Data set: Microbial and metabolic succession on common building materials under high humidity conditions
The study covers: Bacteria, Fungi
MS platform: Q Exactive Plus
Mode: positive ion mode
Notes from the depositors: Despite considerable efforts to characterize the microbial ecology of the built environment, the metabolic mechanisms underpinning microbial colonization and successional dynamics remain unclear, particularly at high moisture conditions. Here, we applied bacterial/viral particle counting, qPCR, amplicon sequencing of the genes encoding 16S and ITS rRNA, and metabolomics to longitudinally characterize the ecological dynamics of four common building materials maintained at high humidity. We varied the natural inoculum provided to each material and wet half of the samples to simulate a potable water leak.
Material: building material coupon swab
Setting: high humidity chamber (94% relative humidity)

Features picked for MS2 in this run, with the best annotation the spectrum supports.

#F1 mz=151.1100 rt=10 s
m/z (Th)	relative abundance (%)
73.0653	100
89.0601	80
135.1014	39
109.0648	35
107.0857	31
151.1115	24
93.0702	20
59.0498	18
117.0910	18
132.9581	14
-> Composition C10H15O+; not identified further. Estimated probability 0.92.
Assigned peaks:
  59.0498 C3H7O+ (loss of C7H8)
  73.0653 C4H9O+ (loss of C6H6)
  93.0702 C7H9+ (loss of C3H6O)
  107.0857 C8H11+ (loss of C2H4O)
  109.0648 C7H9O+ (loss of C3H6)
  151.1115 precursor

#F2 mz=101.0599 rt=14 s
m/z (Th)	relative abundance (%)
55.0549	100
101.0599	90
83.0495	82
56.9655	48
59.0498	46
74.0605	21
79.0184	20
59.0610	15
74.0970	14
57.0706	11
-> C5H9O2+; most likely C5H8O2 as [M+H]+. No structure assigned. Estimated probability 0.99.
Ranked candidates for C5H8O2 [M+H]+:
  Acetylacetone, CC(=O)CC(C)=O: 0.19
  4-Oxopentanal, CC(=O)CCC=O: 0.10
  Glutaraldehyde, O=CCCCC=O: 0.09
  not listed: 0.62
Assigned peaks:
  55.0549 C4H7+ (loss of CH2O2)
  57.0706 C4H9+ (loss of CO2)
  59.0498 C3H7O+ (loss of C2H2O)
  83.0495 C5H7O+ (loss of H2O)
  101.0599 precursor

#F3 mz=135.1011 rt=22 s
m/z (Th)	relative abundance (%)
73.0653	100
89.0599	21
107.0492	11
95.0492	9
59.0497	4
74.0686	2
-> Composition C6H15O3+; not identified further. Likely class: Organooxygen compounds. Estimated probability 1.00.
Assigned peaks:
  73.0653 C4H9O+ (loss of C2H6O2)
  89.0599 C4H9O2+ (loss of C2H6O)

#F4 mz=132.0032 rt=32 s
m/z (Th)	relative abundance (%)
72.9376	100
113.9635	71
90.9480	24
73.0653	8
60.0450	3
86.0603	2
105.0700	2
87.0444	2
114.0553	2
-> No confident match or formula.

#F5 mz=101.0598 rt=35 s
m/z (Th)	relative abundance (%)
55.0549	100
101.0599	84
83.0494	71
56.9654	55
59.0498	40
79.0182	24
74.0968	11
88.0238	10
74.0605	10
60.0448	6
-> Composition C5H9O2+; not identified further. Possibly formed in the source. Estimated probability 1.00.
Assigned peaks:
  55.0549 C4H7+ (loss of CH2O2)
  59.0498 C3H7O+ (loss of C2H2O)
  83.0494 C5H7O+ (loss of H2O)
  101.0599 precursor

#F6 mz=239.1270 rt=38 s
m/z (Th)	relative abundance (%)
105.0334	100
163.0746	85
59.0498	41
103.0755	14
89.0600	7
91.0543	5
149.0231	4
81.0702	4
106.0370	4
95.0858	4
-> C13H19O4+; most likely C13H18O4 as [M+H]+. No structure assigned. Estimated probability 0.99.
Ranked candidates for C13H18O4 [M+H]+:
  2-[2-(2-methoxyethoxy)ethoxy]-1-phenylethanone, COCCOCCOCC(=O)c1ccccc1: 0.14
  1-(2-hydroxypropoxy)propan-2-yl benzoate, CC(O)COCC(C)OC(=O)c1ccccc1: 0.09
  not listed: 0.77
Assigned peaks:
  59.0498 C3H7O+
  81.0702 C6H9+
  89.0600 C4H9O2+
  91.0543 C7H7+
  103.0755 C5H11O2+
  105.0334 C7H5O+
  163.0746 C10H11O2+ (loss of C3H8O2)

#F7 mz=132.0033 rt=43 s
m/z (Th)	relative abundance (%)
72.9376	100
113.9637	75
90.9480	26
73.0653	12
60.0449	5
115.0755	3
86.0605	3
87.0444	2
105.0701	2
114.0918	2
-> No annotation.

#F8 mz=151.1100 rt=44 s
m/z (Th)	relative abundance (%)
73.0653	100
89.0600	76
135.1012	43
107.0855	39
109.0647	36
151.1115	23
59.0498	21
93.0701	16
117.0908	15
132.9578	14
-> Composition C10H15O+; not identified further. Estimated probability 0.92.
Assigned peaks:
  59.0498 C3H7O+ (loss of C7H8)
  73.0653 C4H9O+ (loss of C6H6)
  93.0701 C7H9+ (loss of C3H6O)
  107.0855 C8H11+ (loss of C2H4O)
  109.0647 C7H9O+ (loss of C3H6)
  151.1115 precursor

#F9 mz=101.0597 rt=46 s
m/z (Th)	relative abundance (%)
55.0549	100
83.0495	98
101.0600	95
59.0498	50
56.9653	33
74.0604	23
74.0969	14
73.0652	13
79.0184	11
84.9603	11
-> Composition C5H9O2+; not identified further. Possibly formed in the source. Estimated probability 1.00.
Assigned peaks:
  55.0549 C4H7+ (loss of CH2O2)
  59.0498 C3H7O+ (loss of C2H2O)
  73.0652 C4H9O+ (loss of CO)
  83.0495 C5H7O+ (loss of H2O)
  101.0600 precursor

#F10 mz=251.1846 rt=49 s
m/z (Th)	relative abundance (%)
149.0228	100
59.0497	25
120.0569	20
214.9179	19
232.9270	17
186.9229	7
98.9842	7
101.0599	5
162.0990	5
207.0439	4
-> Not annotated.

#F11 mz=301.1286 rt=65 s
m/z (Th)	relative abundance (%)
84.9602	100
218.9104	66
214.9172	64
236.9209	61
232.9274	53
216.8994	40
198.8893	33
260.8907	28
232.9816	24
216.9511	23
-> No confident match or formula.

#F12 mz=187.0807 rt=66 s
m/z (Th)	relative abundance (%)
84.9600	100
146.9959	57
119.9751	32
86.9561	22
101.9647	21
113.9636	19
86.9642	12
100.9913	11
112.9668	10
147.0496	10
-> No confident match or formula.

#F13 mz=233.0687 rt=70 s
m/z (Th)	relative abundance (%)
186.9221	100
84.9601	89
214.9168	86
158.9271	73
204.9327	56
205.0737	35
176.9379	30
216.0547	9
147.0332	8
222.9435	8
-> Unassigned.

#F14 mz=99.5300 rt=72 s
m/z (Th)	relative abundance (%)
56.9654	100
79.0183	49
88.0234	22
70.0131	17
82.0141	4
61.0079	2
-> No annotation.

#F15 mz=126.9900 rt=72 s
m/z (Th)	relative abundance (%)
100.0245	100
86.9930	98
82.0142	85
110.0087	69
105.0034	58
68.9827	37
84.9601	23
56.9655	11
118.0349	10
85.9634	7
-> Not annotated.

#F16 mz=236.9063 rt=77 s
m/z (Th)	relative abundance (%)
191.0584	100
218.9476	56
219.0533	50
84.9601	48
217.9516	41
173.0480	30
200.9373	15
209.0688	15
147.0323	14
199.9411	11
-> Unassigned.

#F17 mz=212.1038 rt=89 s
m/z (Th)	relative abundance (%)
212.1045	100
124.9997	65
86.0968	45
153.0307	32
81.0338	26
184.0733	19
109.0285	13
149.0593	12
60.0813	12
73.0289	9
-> Composition C7H19NO4P+; not identified further. Estimated probability 0.96.
Ranked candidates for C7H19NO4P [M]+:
  2-[ethoxy(hydroxy)phosphoryl]oxyethyl-trimethylazanium, CCOP(=O)(O)OCC[N+](C)(C)C: 0.32
  not listed: 0.68
Assigned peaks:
  60.0813 C3H10N+
  81.0338 C5H5O+
  86.0968 C5H12N+
  124.9997 C2H6O4P+ (loss of C5H13N)
  153.0307 C4H10O4P+ (loss of C3H9N)
  184.0733 C5H15NO4P+ (loss of C2H4)
  212.1045 precursor

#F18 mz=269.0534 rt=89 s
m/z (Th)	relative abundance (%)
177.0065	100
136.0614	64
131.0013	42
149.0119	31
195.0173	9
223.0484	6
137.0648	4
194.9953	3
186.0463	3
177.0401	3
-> No confident match or formula.

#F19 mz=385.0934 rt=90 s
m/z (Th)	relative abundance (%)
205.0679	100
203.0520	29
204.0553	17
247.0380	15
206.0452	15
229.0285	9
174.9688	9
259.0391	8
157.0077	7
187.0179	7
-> Not annotated.

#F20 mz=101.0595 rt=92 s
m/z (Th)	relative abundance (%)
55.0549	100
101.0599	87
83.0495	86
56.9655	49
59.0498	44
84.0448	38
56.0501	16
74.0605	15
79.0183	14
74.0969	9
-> C5H9O2+; most likely C5H8O2 as [M+H]+. No structure assigned. Estimated probability 0.98.
Ranked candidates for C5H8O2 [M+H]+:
  Acetylacetone, CC(=O)CC(C)=O: 0.35
  4-Oxopentanal, CC(=O)CCC=O: 0.10
  Glutaraldehyde, O=CCCCC=O: 0.09
  not listed: 0.46
Assigned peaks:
  55.0549 C4H7+ (loss of CH2O2)
  59.0498 C3H7O+ (loss of C2H2O)
  83.0495 C5H7O+ (loss of H2O)
  101.0599 precursor

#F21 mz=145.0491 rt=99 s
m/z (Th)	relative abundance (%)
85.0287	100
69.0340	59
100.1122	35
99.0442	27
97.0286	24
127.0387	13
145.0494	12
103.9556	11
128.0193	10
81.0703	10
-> Composition C6H9O4+; not identified further. Possibly formed in the source. Estimated probability 1.00.
Assigned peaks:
  69.0340 C4H5O+ (loss of C2H4O3)
  85.0287 C4H5O2+ (loss of C2H4O2)
  97.0286 C5H5O2+ (loss of CH4O2)
  99.0442 C5H7O2+ (loss of CH2O2)
  127.0387 C6H7O3+ (loss of H2O)
  145.0494 precursor

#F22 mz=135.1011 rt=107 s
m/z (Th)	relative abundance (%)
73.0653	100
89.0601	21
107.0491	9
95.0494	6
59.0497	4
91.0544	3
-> Composition C6H15O3+; not identified further. Estimated probability 1.00.
Assigned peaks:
  59.0497 C3H7O+ (loss of C3H8O2)
  73.0653 C4H9O+ (loss of C2H6O2)
  89.0601 C4H9O2+ (loss of C2H6O)

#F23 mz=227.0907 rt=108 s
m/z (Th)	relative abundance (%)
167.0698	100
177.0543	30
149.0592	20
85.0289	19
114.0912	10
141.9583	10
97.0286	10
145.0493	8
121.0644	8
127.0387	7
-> C11H15O5+; most likely C11H14O5 as [M+H]+. No structure assigned. Estimated probability 0.97.
Assigned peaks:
  85.0289 C4H5O2+
  97.0286 C5H5O2+
  121.0644 C8H9O+
  127.0387 C6H7O3+
  145.0493 C6H9O4+ (loss of C5H6O)
  149.0592 C9H9O2+ (loss of C2H6O3)
  167.0698 C9H11O3+ (loss of C2H4O2)
  177.0543 C10H9O3+ (loss of CH6O2)

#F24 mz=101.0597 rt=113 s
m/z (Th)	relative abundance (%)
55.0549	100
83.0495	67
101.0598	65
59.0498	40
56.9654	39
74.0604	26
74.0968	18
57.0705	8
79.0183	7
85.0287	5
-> Composition C5H9O2+; not identified further. Possibly formed in the source. Estimated probability 1.00.
Assigned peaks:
  55.0549 C4H7+ (loss of CH2O2)
  57.0705 C4H9+ (loss of CO2)
  59.0498 C3H7O+ (loss of C2H2O)
  83.0495 C5H7O+ (loss of H2O)
  85.0287 C4H5O2+ (loss of CH4)
  101.0598 precursor

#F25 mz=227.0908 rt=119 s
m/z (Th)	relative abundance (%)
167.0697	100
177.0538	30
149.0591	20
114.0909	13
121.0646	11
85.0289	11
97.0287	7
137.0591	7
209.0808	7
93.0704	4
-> C11H15O5+; most likely C11H14O5 as [M+H]+. No structure assigned. Estimated probability 0.97.
Assigned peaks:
  85.0289 C4H5O2+
  97.0287 C5H5O2+
  121.0646 C8H9O+
  137.0591 C8H9O2+ (loss of C3H6O3)
  149.0591 C9H9O2+ (loss of C2H6O3)
  167.0697 C9H11O3+ (loss of C2H4O2)
  177.0538 C10H9O3+ (loss of CH6O2)
  209.0808 C11H13O4+ (loss of H2O)

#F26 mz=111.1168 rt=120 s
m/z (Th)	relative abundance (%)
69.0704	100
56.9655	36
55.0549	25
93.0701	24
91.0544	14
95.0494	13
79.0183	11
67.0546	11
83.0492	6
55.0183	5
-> Composition C8H15+; not identified further. Estimated probability 1.00.
Assigned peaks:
  55.0549 C4H7+ (loss of C4H8)
  67.0546 C5H7+ (loss of C3H8)
  69.0704 C5H9+ (loss of C3H6)

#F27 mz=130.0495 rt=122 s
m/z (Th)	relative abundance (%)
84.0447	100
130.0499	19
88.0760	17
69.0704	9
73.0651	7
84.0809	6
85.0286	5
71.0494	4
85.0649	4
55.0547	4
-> Composition C5H8NO3+; not identified further. Estimated probability 1.00.
Ranked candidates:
  glutamic acid, NC(CCC(=O)O)C(=O)O as [M+H-H2O]+: 0.30
  Pyroglutamic acid, O=C1CCC(C(=O)O)N1 as [M+H]+: 0.08
  4-hydroxy-2,3-dihydro-1H-pyrrole-2-carboxylic acid, O=C(O)C1CC(O)=CN1 as [M+H]+: 0.04
  not listed: 0.58
Assigned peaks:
  71.0494 C4H7O+ (loss of CHNO2)
  84.0447 C4H6NO+ (loss of CH2O2)
  85.0286 C4H5O2+ (loss of CH3NO)
  130.0499 precursor

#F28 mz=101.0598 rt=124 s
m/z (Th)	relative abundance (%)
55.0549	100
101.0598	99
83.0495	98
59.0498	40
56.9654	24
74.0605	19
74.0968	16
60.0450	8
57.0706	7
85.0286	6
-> C5H9O2+; most likely C5H8O2 as [M+H]+. No structure assigned. Estimated probability 0.99.
Ranked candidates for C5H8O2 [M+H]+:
  Acetylacetone, CC(=O)CC(C)=O: 0.19
  4-Oxopentanal, CC(=O)CCC=O: 0.10
  Glutaraldehyde, O=CCCCC=O: 0.09
  not listed: 0.62
Assigned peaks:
  55.0549 C4H7+ (loss of CH2O2)
  57.0706 C4H9+ (loss of CO2)
  59.0498 C3H7O+ (loss of C2H2O)
  83.0495 C5H7O+ (loss of H2O)
  85.0286 C4H5O2+ (loss of CH4)
  101.0598 precursor

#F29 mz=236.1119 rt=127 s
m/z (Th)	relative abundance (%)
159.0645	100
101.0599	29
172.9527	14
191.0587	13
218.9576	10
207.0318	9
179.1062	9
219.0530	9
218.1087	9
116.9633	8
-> Composition C9H18NO6+; not identified further. Estimated probability 0.94.
Ranked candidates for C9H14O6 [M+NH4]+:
  triacetin, CC(=O)OCC(COC(C)=O)OC(C)=O: 0.39
  not listed: 0.61
Assigned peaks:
  101.0599 C5H9O2+
  159.0645 C7H11O4+ (loss of C2H7NO2)

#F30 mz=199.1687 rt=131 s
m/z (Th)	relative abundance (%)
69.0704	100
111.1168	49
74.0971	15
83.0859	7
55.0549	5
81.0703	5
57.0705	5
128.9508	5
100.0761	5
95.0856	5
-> Composition C12H23O2+; not identified further. Estimated probability 1.00.
Assigned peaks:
  55.0549 C4H7+
  57.0705 C4H9+
  69.0704 C5H9+
  81.0703 C6H9+
  83.0859 C6H11+
  95.0856 C7H11+
  111.1168 C8H15+ (loss of C4H8O2)

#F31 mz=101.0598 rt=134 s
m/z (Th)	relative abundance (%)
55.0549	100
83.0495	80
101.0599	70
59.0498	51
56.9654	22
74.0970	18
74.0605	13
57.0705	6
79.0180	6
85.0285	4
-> Composition C5H9O2+; not identified further. Possibly formed in the source. Estimated probability 1.00.
Assigned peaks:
  55.0549 C4H7+ (loss of CH2O2)
  57.0705 C4H9+ (loss of CO2)
  59.0498 C3H7O+ (loss of C2H2O)
  83.0495 C5H7O+ (loss of H2O)
  85.0285 C4H5O2+ (loss of CH4)
  101.0599 precursor

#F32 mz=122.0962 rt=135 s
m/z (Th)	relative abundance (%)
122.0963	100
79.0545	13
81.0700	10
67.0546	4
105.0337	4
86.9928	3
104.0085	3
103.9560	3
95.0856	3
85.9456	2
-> Composition C8H12N+; not identified further. Estimated probability 0.93.
Assigned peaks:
  67.0546 C5H7+ (loss of C3H5N)
  79.0545 C6H7+ (loss of C2H5N)
  81.0700 C6H9+ (loss of C2H3N)
  95.0856 C7H11+ (loss of HCN)
  122.0963 precursor

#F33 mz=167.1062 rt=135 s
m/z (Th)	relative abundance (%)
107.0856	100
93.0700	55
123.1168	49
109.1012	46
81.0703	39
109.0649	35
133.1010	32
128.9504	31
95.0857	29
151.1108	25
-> Composition C10H15O2+; not identified further. Estimated probability 1.00.
Assigned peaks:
  81.0703 C6H9+ (loss of C4H6O2)
  93.0700 C7H9+ (loss of C3H6O2)
  95.0857 C7H11+ (loss of C3H4O2)
  107.0856 C8H11+ (loss of C2H4O2)
  109.0649 C7H9O+ (loss of C3H6O)
  109.1012 C8H13+ (loss of C2H2O2)
  123.1168 C9H15+ (loss of CO2)

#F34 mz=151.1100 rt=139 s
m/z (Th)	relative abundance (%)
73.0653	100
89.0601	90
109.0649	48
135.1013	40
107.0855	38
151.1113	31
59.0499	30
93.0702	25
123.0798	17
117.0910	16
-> Composition C10H15O+; not identified further. Estimated probability 0.92.
Assigned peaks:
  59.0499 C3H7O+ (loss of C7H8)
  73.0653 C4H9O+ (loss of C6H6)
  93.0702 C7H9+ (loss of C3H6O)
  107.0855 C8H11+ (loss of C2H4O)
  109.0649 C7H9O+ (loss of C3H6)
  123.0798 C8H11O+ (loss of C2H4)
  151.1113 precursor

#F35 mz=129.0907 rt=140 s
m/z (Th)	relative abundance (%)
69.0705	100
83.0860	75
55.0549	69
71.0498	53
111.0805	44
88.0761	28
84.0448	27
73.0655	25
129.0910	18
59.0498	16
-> C7H13O2+; most likely C7H12O2 as [M+H]+. No structure assigned. Estimated probability 0.92.
Assigned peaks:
  55.0549 C4H7+ (loss of C3H6O2)
  59.0498 C3H7O+ (loss of C4H6O)
  69.0705 C5H9+ (loss of C2H4O2)
  71.0498 C4H7O+ (loss of C3H6O)
  73.0655 C4H9O+ (loss of C3H4O)
  83.0860 C6H11+ (loss of CH2O2)
  111.0805 C7H11O+ (loss of H2O)
  129.0910 precursor

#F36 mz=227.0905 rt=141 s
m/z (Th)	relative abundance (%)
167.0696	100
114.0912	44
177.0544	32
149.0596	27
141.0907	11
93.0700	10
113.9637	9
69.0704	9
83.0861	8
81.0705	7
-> C11H15O5+; most likely C11H14O5 as [M+H]+. No structure assigned. Estimated probability 0.97.
Assigned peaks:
  69.0704 C5H9+
  81.0705 C6H9+
  83.0861 C6H11+
  93.0700 C7H9+
  141.0907 C8H13O2+ (loss of C3H2O3)
  149.0596 C9H9O2+ (loss of C2H6O3)
  167.0696 C9H11O3+ (loss of C2H4O2)
  177.0544 C10H9O3+ (loss of CH6O2)

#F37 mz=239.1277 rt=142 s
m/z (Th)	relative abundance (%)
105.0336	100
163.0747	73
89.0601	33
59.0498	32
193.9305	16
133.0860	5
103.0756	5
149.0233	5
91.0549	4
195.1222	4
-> C13H19O4+; most likely C13H18O4 as [M+H]+. No structure assigned. Estimated probability 0.98.
Ranked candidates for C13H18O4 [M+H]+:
  2-[2-(2-methoxyethoxy)ethoxy]-1-phenylethanone, COCCOCCOCC(=O)c1ccccc1: 0.14
  1-(2-hydroxypropoxy)propan-2-yl benzoate, CC(O)COCC(C)OC(=O)c1ccccc1: 0.09
  not listed: 0.77
Assigned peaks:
  59.0498 C3H7O+
  89.0601 C4H9O2+
  91.0549 C7H7+
  103.0756 C5H11O2+
  105.0336 C7H5O+
  133.0860 C6H13O3+
  163.0747 C10H11O2+ (loss of C3H8O2)

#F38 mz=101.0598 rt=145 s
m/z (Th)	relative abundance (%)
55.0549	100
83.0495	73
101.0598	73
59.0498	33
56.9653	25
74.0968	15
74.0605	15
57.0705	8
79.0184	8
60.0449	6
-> C5H9O2+; most likely C5H8O2 as [M+H]+. No structure assigned. Estimated probability 0.99.
Ranked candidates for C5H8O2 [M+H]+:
  Acetylacetone, CC(=O)CC(C)=O: 0.19
  4-Oxopentanal, CC(=O)CCC=O: 0.10
  Glutaraldehyde, O=CCCCC=O: 0.09
  not listed: 0.62
Assigned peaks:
  55.0549 C4H7+ (loss of CH2O2)
  57.0705 C4H9+ (loss of CO2)
  59.0498 C3H7O+ (loss of C2H2O)
  83.0495 C5H7O+ (loss of H2O)
  101.0598 precursor
